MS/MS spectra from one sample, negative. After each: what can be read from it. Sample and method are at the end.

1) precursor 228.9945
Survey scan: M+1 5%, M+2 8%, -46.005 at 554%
{"mz": [68.9954, 92.9955, 112.9852, 132.9914, 182.9883], "intensity": [494, 21, 999, 31, 240], "annotation": ["CF3-", "", "C2F3O2-", "", "C3HF6O2- (CH2O2 lost)"]}
Annotation?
Composition C4H3F6O4-; not identified further. Likely class: Organooxygen compounds. Estimated probability 0.99. tR 9.2 min. Collision energy 35.

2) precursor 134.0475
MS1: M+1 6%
{"mz": [65.0142, 68.0251, 71.8920, 92.0250, 100.9255, 101.9334, 104.1029, 107.0359, 116.9204, 134.0467], "intensity": [27, 11, 7, 109, 34, 71, 8, 343, 109, 999], "annotation": ["C3HN2- (C2H3N3 lost)", "", "", "C4H2N3- (CH2N2 lost)", "", "", "", "C4H3N4- (HCN lost)", "", "C5H4N5- precursor"]}
Annotation?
[M-H]- of C5H5N5: Adenine, Nc1nc[nH]c2ncnc1-2. Likely class: Imidazopyrimidines. Estimated probability 0.92. tR 9.2 min. Collision energy 35.
Structure candidates for C5H5N5 [M-H]-, most likely first: Adenine, Nc1nc[nH]c2ncnc1-2 0.92; none of these 0.08

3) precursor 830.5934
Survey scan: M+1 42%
{"mz": [168.0424, 224.0687, 255.2322, 279.2320, 280.2364, 281.2477, 282.2512, 283.2636, 307.2637, 770.5676], "intensity": [22, 25, 45, 163, 38, 999, 30, 35, 48, 669], "annotation": ["", "", "C16H31O2-", "C18H31O2-", "", "C18H33O2-", "", "", "C20H35O2-", "C43H81NO8P- (C2H4O2 lost)"]}
Identity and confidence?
Head-group and chain ions give phosphatidylcholine: PC 18:1_18:1, C44H84NO8P, [M+HCOO]-. tR 9.2 min. Collision energy 35.

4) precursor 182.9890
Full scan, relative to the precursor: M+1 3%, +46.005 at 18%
{"mz": [68.9954, 112.9851], "intensity": [999, 833], "annotation": ["CF3-", "C2F3O2- (CHF3 lost)"]}
What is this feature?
Composition C3HF6O2-; not identified further. Estimated probability 1.00. tR 9.2 min. Collision energy 35.

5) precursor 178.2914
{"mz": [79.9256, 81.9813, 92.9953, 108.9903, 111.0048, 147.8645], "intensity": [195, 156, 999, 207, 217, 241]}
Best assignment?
Unknown. tR 9.2 min. Collision energy 35.

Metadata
Sample origin: Homo sapiens
Instrument: Thermo Orbitrap Fusion Lumos Tribrid
Study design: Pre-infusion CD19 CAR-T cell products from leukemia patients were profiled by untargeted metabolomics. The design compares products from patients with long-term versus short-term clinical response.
Material: pre-infusion CD19 CAR-T cells
Clinical group: leukemia
Method: reversed-phase negative mode
Sample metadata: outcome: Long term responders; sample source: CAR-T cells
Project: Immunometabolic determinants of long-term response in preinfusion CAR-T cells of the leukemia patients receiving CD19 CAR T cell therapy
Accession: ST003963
